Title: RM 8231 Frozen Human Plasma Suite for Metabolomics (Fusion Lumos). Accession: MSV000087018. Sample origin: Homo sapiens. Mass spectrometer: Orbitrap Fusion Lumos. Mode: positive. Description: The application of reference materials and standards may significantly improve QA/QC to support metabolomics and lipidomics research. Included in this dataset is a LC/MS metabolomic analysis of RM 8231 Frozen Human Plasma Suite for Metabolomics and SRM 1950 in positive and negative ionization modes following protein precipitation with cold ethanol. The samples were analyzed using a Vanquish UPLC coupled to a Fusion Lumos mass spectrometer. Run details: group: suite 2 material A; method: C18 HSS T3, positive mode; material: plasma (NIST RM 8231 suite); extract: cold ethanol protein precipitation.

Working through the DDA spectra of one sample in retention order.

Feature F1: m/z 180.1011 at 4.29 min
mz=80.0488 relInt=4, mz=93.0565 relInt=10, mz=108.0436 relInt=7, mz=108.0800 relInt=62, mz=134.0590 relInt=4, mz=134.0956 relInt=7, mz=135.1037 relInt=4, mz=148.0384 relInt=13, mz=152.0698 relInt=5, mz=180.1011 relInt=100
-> C10H14NO2+; most likely C10H13NO2 as [M+H]+. No structure assigned. Estimated probability 0.88.
Assigned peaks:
- 180.1011 C10H14NO2+ precursor
- 152.0698 C8H10NO2+
- 134.0956 C9H12N+
- 134.0590 C8H8NO+
- 108.0800 C7H10N+
- 108.0436 C6H6NO+
- 93.0565 C6H7N+•
- 80.0488 C5H6N+

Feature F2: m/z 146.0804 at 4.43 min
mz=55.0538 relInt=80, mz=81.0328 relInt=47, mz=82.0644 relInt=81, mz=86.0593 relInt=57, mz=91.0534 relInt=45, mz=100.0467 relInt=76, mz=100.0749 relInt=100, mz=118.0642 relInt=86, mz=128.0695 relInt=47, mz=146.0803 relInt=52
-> The ion is C6H12NO3+. Estimated probability 0.95.
Assigned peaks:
- 146.0803 C6H12NO3+ precursor
- 128.0695 C6H10NO2+
- 100.0749 C5H10NO+
- 86.0593 C4H8NO+
- 82.0644 C5H8N+
- 81.0328 C5H5O+
- 55.0538 C4H7+

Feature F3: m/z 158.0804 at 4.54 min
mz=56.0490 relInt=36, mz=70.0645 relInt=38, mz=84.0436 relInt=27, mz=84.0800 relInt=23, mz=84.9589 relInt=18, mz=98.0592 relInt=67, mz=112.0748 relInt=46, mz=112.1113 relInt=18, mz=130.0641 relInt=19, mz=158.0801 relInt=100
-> The ion is C7H12NO3+. Estimated probability 0.97.
Assigned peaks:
- 158.0801 C7H12NO3+ precursor
- 112.0748 C6H10NO+
- 98.0592 C5H8NO+
- 84.0800 C5H10N+
- 84.0436 C4H6NO+
- 70.0645 C4H8N+
- 56.0490 C3H6N+

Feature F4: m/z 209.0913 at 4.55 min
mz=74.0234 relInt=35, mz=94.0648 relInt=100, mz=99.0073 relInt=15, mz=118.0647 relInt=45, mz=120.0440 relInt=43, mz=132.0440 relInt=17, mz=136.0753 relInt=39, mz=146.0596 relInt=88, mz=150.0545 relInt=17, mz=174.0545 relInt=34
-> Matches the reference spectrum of Kynurenine. Formula C10H12N2O3, ion [M+H]+, structure Nc1ccccc1C(=O)CC(N)C(=O)O.
Assigned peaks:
- 174.0545 C10H8NO2+
- 150.0545 C8H8NO2+
- 146.0596 C9H8NO+
- 136.0753 C8H10NO+
- 132.0440 C8H6NO+
- 120.0440 C7H6NO+
- 118.0647 C8H8N+
- 99.0073 C4H3O3+
- 94.0648 C6H8N+
- 74.0234 C2H4NO2+

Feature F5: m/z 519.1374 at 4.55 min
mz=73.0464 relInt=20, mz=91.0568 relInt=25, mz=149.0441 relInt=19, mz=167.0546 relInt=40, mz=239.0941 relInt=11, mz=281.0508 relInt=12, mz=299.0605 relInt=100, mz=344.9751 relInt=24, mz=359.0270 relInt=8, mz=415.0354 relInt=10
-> No confident match or formula.

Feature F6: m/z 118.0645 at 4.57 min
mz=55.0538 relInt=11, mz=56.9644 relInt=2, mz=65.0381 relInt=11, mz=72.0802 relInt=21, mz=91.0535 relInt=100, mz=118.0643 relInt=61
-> The ion is C8H8N+. Estimated probability 1.00.
Assigned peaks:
- 118.0643 C8H8N+ precursor
- 91.0535 C7H7+
- 65.0381 C5H5+

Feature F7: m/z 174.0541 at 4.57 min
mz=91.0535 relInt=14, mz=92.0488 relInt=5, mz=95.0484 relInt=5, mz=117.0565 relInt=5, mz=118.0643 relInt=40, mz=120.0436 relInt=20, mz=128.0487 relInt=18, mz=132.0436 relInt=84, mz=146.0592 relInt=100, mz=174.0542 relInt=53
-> The ion is C10H8NO2+. Possibly formed in the source. Estimated probability 1.00.
Assigned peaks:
- 174.0542 C10H8NO2+ precursor
- 146.0592 C9H8NO+
- 132.0436 C8H6NO+
- 128.0487 C9H6N+
- 120.0436 C7H6NO+
- 118.0643 C8H8N+
- 92.0488 C6H6N+
- 91.0535 C7H7+

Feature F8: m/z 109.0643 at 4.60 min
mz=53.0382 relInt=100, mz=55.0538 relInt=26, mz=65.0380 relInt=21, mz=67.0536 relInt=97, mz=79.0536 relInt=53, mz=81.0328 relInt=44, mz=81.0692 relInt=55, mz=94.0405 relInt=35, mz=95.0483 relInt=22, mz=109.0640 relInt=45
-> C7H9O+; most likely C7H8O as [M+H]+. No structure assigned. Estimated probability 0.89.
Assigned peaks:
- 109.0640 C7H9O+ precursor
- 95.0483 C6H7O+
- 94.0405 C6H6O+•
- 81.0692 C6H9+
- 81.0328 C5H5O+
- 79.0536 C6H7+
- 67.0536 C5H7+
- 65.0380 C5H5+
- 55.0538 C4H7+
- 53.0382 C4H5+

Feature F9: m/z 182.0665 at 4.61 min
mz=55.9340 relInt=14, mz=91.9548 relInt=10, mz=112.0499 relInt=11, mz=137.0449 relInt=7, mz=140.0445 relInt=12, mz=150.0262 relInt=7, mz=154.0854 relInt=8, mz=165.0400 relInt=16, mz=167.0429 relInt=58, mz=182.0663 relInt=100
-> C6H8N5O2+; most likely C6H7N5O2 as [M+H]+. No structure assigned. Estimated probability 0.99.
Candidates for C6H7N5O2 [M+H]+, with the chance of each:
- 2-imino-7-methyl-3H-purine-6,8-diol, Cn1c(=O)[nH]c2[nH]c(N)nc(=O)c21 10%
- other 90%
Assigned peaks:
- 182.0663 C6H8N5O2+ precursor
- 167.0429 C5H5N5O2+•
- 165.0400 C6H5N4O2+
- 140.0445 C5H6N3O2+
- 137.0449 C5H5N4O+
- 112.0499 C4H6N3O+

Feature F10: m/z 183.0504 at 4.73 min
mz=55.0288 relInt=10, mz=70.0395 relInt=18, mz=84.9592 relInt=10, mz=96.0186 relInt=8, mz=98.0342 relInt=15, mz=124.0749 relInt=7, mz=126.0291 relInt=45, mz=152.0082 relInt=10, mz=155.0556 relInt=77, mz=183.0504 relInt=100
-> Putatively 1-methyluric acid (C6H6N4O3, [M+H]+): Cn1c(=O)[nH]c2[nH]c(=O)[nH]c2c1=O.
Assigned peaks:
- 183.0504 C6H7N4O3+ precursor
- 155.0556 C5H7N4O2+
- 126.0291 C4H4N3O2+
- 98.0342 C3H4N3O+
- 96.0186 C3H2N3O+
- 55.0288 C2H3N2+

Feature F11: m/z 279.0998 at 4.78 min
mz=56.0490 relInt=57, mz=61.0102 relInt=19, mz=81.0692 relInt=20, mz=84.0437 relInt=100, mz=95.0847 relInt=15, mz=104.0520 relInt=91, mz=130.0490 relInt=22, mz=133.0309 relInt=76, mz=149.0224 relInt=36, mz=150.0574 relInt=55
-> Tentative: gamma-Glutamylmethionine (C10H18N2O5S, [M+H]+), CSCCC(NC(=O)CCC(N)C(=O)O)C(=O)O, or a close isomer.
Assigned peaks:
- 150.0574 C5H12NO2S+
- 149.0224 C8H5O3+
- 133.0309 C5H9O2S+
- 130.0490 C5H8NO3+
- 104.0520 C4H10NS+
- 84.0437 C4H6NO+
- 61.0102 C2H5S+
- 56.0490 C3H6N+

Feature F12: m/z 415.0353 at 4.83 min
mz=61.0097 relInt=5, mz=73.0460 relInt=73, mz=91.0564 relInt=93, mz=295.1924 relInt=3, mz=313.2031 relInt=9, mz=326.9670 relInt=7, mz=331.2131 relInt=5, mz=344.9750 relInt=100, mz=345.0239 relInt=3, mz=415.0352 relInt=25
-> No confident match or formula.
